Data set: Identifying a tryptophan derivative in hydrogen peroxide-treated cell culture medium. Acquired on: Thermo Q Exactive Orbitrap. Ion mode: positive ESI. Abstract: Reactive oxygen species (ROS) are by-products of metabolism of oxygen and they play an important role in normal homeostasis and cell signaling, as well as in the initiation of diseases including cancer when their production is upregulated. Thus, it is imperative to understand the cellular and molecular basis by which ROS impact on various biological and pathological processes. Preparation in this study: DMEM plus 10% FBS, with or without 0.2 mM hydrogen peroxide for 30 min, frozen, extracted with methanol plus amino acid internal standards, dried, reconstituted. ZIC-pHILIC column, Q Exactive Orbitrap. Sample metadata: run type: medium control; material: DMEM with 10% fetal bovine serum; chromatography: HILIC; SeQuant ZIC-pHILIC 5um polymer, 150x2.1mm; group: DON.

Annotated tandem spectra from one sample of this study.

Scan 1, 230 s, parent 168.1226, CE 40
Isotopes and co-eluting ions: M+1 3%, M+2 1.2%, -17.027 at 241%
(73.9400, 0.103)
(89.0604, 1.000) "C4H9O2+ (loss of C2H9NO2)"
(147.1263, 0.109)
(151.0962, 0.474) "C6H15O4+ (loss of NH3)"
Which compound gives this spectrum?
Ion formula C6H18NO4+; adduct and structure open. Confidence 1.00.
Chance of each structure for C6H14O4 [M+NH4]+: Triethylene glycol, OCCOCCOCCO: 39%; something else: 61%

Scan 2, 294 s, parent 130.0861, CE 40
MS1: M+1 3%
(56.0502, 0.069) "C3H6N+ (loss of C3H6O2)"
(58.0658, 0.071) "C3H8N+ (loss of C3H4O2)"
(64.0006, 0.057)
(85.0528, 0.235)
(86.0603, 0.099) "C4H8NO+ (loss of C2H4O)"
(100.0762, 0.088) "C5H10NO+ (loss of CH2O)"
(102.0915, 0.061) "C5H12NO+ (loss of CO)"
(112.0761, 0.150) "C6H10NO+ (loss of H2O)"
(130.0863, 1.000) "C6H12NO2+ (precursor)"
Best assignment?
Ion formula C6H12NO2+; adduct and structure open. Confidence 1.00.
Chance of each structure for C6H11NO2 [M+H]+: 2-morpholin-4-ylacetaldehyde, O=CCN1CCOCC1: 23%; 4,6-dioxa-1-azabicyclo[3.3.1]nonane, C1CN2CCOC(C2)O1: 4%; something else: 73%

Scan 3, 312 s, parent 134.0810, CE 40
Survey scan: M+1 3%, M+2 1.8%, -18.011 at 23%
(70.0659, 0.551) "C4H8N+ (loss of CH2O2 + H2O)"
(88.0760, 0.802) "C4H10NO+ (loss of CH2O2)"
(106.0863, 1.000) "C4H12NO2+ (loss of CO)"
(116.0711, 0.467) "C5H10NO2+ (loss of H2O)"
What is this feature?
[M+H]+ of C5H11NO3: N,N-Bis(2-hydroxyethyl)formamide, O=CN(CCO)CCO, or an isomer much like it. Confidence 0.98.
Chance of each structure for C5H11NO3 [M+H]+: N,N-Bis(2-hydroxyethyl)formamide, O=CN(CCO)CCO: 30%; something else: 70%

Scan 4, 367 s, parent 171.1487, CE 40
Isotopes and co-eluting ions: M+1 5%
(55.0547, 0.097) "C4H7+ (loss of C5H12N2O)"
(58.0658, 0.720) "C3H8N+ (loss of C6H11NO)"
(72.0449, 0.245) "C3H6NO+ (loss of C6H13N)"
(85.9995, 0.104)
(89.0717, 0.137) "C3H9N2O+ (loss of C6H10)"
(109.0555, 0.083)
(125.1081, 0.110) "C7H13N2+ (loss of C2H6O)"
(171.1488, 1.000) "C9H19N2O+ (precursor)"
What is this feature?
Ion formula C9H19N2O+; adduct and structure open. Confidence 0.99.

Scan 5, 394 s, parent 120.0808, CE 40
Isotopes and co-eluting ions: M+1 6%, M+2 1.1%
(91.0546, 0.092) "C7H7+ (loss of CH3N)"
(93.0702, 0.094) "C7H9+ (loss of HCN)"
(95.0494, 0.082)
(103.0545, 0.456) "C8H7+ (loss of NH3)"
(120.0809, 1.000) "C8H10N+ (precursor)"
Annotation?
Ion formula C8H10N+; adduct and structure open. May be an in-source fragment. Confidence 1.00.

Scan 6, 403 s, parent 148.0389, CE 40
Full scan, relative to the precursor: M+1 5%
(81.0340, 0.098) "C5H5O+ (loss of C3HNO)"
(130.0287, 0.495)
(130.0393, 0.200)
(148.0391, 1.000) "C8H6NO2+ (precursor)"
Best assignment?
Likely formula C8H5NO2 ([M+H]+, ion C8H6NO2+). Confidence 0.91.
Chance of each structure for C8H5NO2 [M+H]+: Phthalimide, O=C1N=C(O)c2ccccc21: 35%; 1-oxidocyclopenta[b]pyridin-1-ium-3-one, O=C1C=C2C=CC=C2[N+]([O-])=C1: 10%; 4-Cyanobenzoic acid, N#Cc1ccc(C(=O)O)cc1: 8%; something else: 47%

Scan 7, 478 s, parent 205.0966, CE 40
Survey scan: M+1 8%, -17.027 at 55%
(91.0548, 0.047) "C7H7+ (loss of C4H6N2O2)"
(115.0544, 0.055) "C9H7+ (loss of C2H6N2O2)"
(117.0577, 0.024)
(118.0653, 0.284) "C8H8N+ (loss of C3H5NO2)"
(130.0657, 0.024) "C9H8N+ indolylmethyl (quinolinium)"
(132.0812, 0.069) "C9H10N+ (loss of C2H3NO2)"
(142.0657, 0.021) "C10H8N+ (loss of CH5NO2)"
(143.0729, 0.065)
(144.0807, 0.049) "C10H10N+ (loss of CH3NO2)"
(146.0601, 0.313) "C9H8NO+ (loss of C2H5NO)"
(159.0921, 0.048) "C10H11N2+ tryptophan immonium"
(188.0705, 1.000) "C11H10NO2+ (loss of NH3)"
What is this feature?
[M+H]+, C11H12N2O2, NC(Cc1c[nH]c2ccccc12)C(=O)O, Tryptophan [level 2]. (Organoheterocyclic compounds / Indoles and derivatives)

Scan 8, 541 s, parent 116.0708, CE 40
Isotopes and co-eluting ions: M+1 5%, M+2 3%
(55.0550, 0.197) "C4H7+ (loss of CH3NO2)"
(72.0814, 1.000) "C4H10N+ (loss of CO2)"
Annotation?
Ion formula C5H10NO2+; adduct and structure open. Confidence 1.00.

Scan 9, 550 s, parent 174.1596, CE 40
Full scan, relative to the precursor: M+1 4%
(58.0659, 0.100) "C3H8N+ (loss of C5H12N2O)"
(65.0477, 0.033)
(69.0771, 0.031)
(72.0921, 0.030)
(86.0969, 0.055) "C5H12N+ (loss of C3H8N2O)"
(103.1233, 0.162) "C5H15N2+ (loss of C3H5NO)"
(117.0751, 0.033)
(129.1023, 1.000) "C6H13N2O+ (loss of C2H7N)"
(174.1595, 0.148) "C8H20N3O+ (precursor)"
What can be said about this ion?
Ion formula C8H20N3O+; adduct and structure open. Confidence 1.00.
Chance of each structure for C8H19N3O [M+H]+: 1-[3-(dimethylamino)propyl]-3-ethylurea, CCNC(=O)NCCCN(C)C: 20%; something else: 80%

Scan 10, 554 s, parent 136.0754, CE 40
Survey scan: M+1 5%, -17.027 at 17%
(61.9818, 0.027)
(65.0392, 0.031)
(91.0548, 1.000) "C7H7+ (loss of CH3NO)"
(107.0498, 0.047) "C7H7O+ (loss of CH3N)"
(118.0652, 0.036)
(119.0494, 0.342) "C8H7O+ (loss of NH3)"
(136.0757, 0.445) "C8H10NO+ (precursor)"
Which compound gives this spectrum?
Ion formula C8H10NO+; adduct and structure open. Confidence 1.00.

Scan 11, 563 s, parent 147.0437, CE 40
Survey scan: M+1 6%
(62.0751, 0.278)
(91.0548, 0.681) "C7H7+ (loss of C2O2)"
(118.0100, 0.287)
(119.0495, 1.000) "C8H7O+ (loss of CO)"
(147.0447, 0.693) "C9H7O2+ (precursor)"
What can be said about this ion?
Ion formula C9H7O2+; adduct and structure open. Confidence 1.00.

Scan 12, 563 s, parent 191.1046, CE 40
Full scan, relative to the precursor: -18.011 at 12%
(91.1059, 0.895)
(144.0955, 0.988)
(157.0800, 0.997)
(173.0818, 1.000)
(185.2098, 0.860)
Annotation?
Not annotated.

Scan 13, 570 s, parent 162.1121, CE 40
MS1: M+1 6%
(60.0815, 0.161) "C3H10N+ (loss of C4H6O3)"
(85.0290, 0.092) "C4H5O2+ (loss of C3H11NO)"
(102.0919, 0.069) "C5H12NO+ (loss of C2H4O2)"
(103.0393, 0.176) "C4H7O3+ (loss of C3H9N)"
(136.1663, 0.040)
(162.1122, 1.000) "C7H16NO3+ (precursor)"
Best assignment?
Ion formula C7H16NO3+; adduct and structure open. Confidence 1.00.

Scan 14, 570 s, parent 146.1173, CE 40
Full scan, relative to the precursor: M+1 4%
(60.0816, 0.663) "C3H10N+ (loss of C4H6O2)"
(87.0444, 0.729) "C4H7O2+ (loss of C3H9N)"
(133.8478, 0.414)
(146.1176, 1.000) "C7H16NO2+ (precursor)"
What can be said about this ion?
Ion formula C7H16NO2+; adduct and structure open. Confidence 1.00.

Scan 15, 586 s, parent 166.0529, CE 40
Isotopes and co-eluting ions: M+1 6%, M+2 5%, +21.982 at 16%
(56.0502, 0.377) "C3H6N+ (loss of C2H6O3S)"
(74.0243, 1.000) "C2H4NO2+ (loss of C3H8OS)"
(75.0269, 0.265)
(102.0553, 0.122) "C4H8NO2+ (loss of CH4OS)"
(149.0269, 0.136) "C5H9O3S+ (loss of NH3)"
(166.0536, 0.140) "C5H12NO3S+ (precursor)"
Best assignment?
Neutral formula C5H11NO3S ([M+H]+); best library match Methionine sulfoxide, SMILES CS(=O)CCC(N)C(=O)O. Compound class: Carboxylic acids and derivatives.

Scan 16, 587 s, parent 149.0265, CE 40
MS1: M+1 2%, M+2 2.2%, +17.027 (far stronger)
(57.0341, 0.189) "C3H5O+ (loss of C2H4O2S)"
(61.0114, 0.168) "C2H5S+ (loss of C3H4O3)"
(62.9909, 0.093) "CH3OS+ (loss of C4H6O2)"
(65.0062, 0.322) "CH5OS+ (loss of C4H4O2)"
(121.0316, 0.138) "C4H9O2S+ (loss of CO)"
(149.0270, 1.000) "C5H9O3S+ (precursor)"
Annotation?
Ion formula C5H9O3S+; adduct and structure open. Confidence 0.99.

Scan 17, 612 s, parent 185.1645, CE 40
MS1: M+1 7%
(57.0707, 0.041) "C4H9+ (loss of C6H12N2O)"
(58.0658, 0.187) "C3H8N+ (loss of C7H13NO)"
(61.9597, 0.032)
(81.0704, 0.101) "C6H9+ (loss of C4H12N2O)"
(84.0813, 0.074) "C5H10N+ (loss of C5H11NO)"
(87.0212, 0.037)
(93.8591, 0.043)
(97.9299, 0.032)
(112.0758, 0.252) "C6H10NO+ (loss of C4H11N)"
(123.1164, 0.210) "C9H15+ (loss of CH6N2O)"
(133.8419, 0.035)
(168.1378, 0.104)
(185.1647, 1.000) "C10H21N2O+ (precursor)"
Annotation?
Ion formula C10H21N2O+; adduct and structure open. Confidence 1.00.

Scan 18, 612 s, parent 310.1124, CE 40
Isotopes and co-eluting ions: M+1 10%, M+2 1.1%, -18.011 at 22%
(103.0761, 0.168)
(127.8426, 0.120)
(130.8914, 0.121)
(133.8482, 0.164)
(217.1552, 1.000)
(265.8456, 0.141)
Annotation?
Unassigned.

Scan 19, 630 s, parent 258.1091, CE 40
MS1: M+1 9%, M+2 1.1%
(60.0814, 0.115) "C3H10N+ (loss of C5H11O6P)"
(71.0736, 0.071)
(86.0970, 0.169) "C5H12N+ (loss of C3H9O6P)"
(87.1002, 0.028)
(98.9844, 0.065) "H4O4P+ (loss of C8H17NO2)"
(100.9889, 0.064)
(104.1073, 1.000) "C5H14NO+ (loss of C3H7O5P)"
(105.1108, 0.222)
(106.1119, 0.224)
(125.0002, 0.062) "C2H6O4P+ (loss of C6H15NO2)"
(127.0045, 0.101)
(184.0728, 0.021)
(186.0778, 0.040)
(220.9038, 0.046)
What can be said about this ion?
Ion formula C8H21NO6P+; adduct and structure open. Class: Glycerophospholipids. Confidence 1.00.

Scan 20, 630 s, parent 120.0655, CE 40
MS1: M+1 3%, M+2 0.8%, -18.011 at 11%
(50.0148, 0.050)
(56.0502, 0.761) "C3H6N+ (loss of CH2O2 + H2O)"
(74.0606, 1.000) "C3H8NO+ (loss of CH2O2)"
(102.0551, 0.250) "C4H8NO2+ (loss of H2O)"
What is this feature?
Likely formula C4H9NO3 ([M+H]+, ion C4H10NO3+). Class: Carboxylic acids and derivatives. Confidence 1.00.
Chance of each structure for C4H9NO3 [M+H]+: threonine, CC(O)C(N)C(=O)O: 16%; something else: 84%

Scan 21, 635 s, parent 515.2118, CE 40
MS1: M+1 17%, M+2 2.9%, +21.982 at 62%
(60.0815, 0.166) "C3H10N+"
(71.0736, 0.068)
(86.0970, 0.207) "C5H12N+"
(98.9845, 0.070) "H4O4P+"
(104.1073, 0.891) "C5H14NO+"
(124.9999, 0.182) "C2H6O4P+"
(184.0724, 0.040)
(215.1378, 0.098)
(258.1098, 0.776) "C12H18O6+•"
(515.2123, 1.000) "C16H41N2O12P2+ (precursor)"
Identity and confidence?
Ion formula C16H41N2O12P2+; adduct and structure open. Class: Glycerophospholipids. Confidence 0.96.

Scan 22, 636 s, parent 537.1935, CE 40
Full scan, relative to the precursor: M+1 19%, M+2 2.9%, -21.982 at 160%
(60.0813, 0.059) "C3H10N+"
(71.0734, 0.034)
(86.0970, 0.074) "C5H12N+"
(104.1073, 0.500) "C5H14NO+"
(186.9388, 0.033)
(215.0957, 0.339)
(221.0182, 0.421)
(280.0916, 0.736)
(367.0070, 0.028)
(407.8665, 0.028)
(436.9101, 0.026)
(537.1936, 1.000) "C16H40N2NaO12P2+ (precursor)"
Best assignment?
Ion formula C16H40N2NaO12P2+; adduct and structure open. Class: Glycerophospholipids. Confidence 0.97.

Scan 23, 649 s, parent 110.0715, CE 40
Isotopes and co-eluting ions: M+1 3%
(56.0502, 0.246) "C3H6N+ (loss of C2H2N2)"
(81.0449, 0.044) "C4H5N2+ (loss of CH3N)"
(83.0610, 0.725) "C4H7N2+ (loss of HCN)"
(93.0452, 0.473) "C5H5N2+ (loss of NH3)"
(110.0716, 1.000) "C5H8N3+ (precursor)"
Annotation?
Likely formula C5H7N3 ([M+H]+, ion C5H8N3+). Confidence 0.91.

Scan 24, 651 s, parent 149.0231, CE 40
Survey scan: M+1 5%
(65.0391, 0.292) "C5H5+ (loss of C3O3)"
(121.0286, 0.243) "C7H5O2+ (loss of CO)"
(133.8448, 0.082)
(144.0401, 0.057)
(149.0232, 1.000) "C8H5O3+ (precursor)"
Identity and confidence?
Ion formula C8H5O3+; adduct and structure open. Confidence 1.00.

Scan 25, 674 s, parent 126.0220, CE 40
(91.9490, 0.061)
(108.0115, 0.584) "C2H6NO2S+ (loss of H2O)"
(126.0220, 1.000) "C2H8NO3S+ (precursor)"
What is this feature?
Ion formula C2H8NO3S+; adduct and structure open. Confidence 1.00.
Chance of each structure for C2H7NO3S [M+H]+: Taurine, NCCS(=O)(=O)O: 18%; something else: 82%

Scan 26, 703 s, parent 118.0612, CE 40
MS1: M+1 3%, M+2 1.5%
(72.0563, 1.000)
(73.0401, 0.246) "C2H5N2O+ (loss of CH3NO)"
(76.0399, 0.836) "C2H6NO2+ (loss of CH2N2)"
(101.0349, 0.344) "C3H5N2O2+ (loss of NH3)"
(118.0613, 0.695) "C3H8N3O2+ (precursor)"
Annotation?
Likely formula C3H7N3O2 ([M+H]+, ion C3H8N3O2+). Class: Carboxylic acids and derivatives. Confidence 0.99.

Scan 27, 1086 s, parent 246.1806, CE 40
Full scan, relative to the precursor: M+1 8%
(58.0657, 0.162) "C3H8N+ (loss of C8H16N2O3)"
(85.0527, 0.056)
(100.0759, 0.354) "C5H10NO+ (loss of C6H14N2O2)"
(117.1026, 0.131) "C5H13N2O+ (loss of C6H11NO2)"
(135.9567, 0.054)
(157.0758, 0.054)
(186.9389, 0.074)
(246.1815, 1.000) "C11H24N3O3+ (precursor)"
What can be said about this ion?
Ion formula C11H24N3O3+; adduct and structure open. Confidence 0.97.
Chance of each structure for C11H24N3O3 [M]+: C[N+](C)(C)CC(=O)NCCCCC(N)C(=O)O: 48%; C[N+](C)(C)CC(=O)NC(CCCCN)C(=O)O (in silico): 4%; something else: 48%
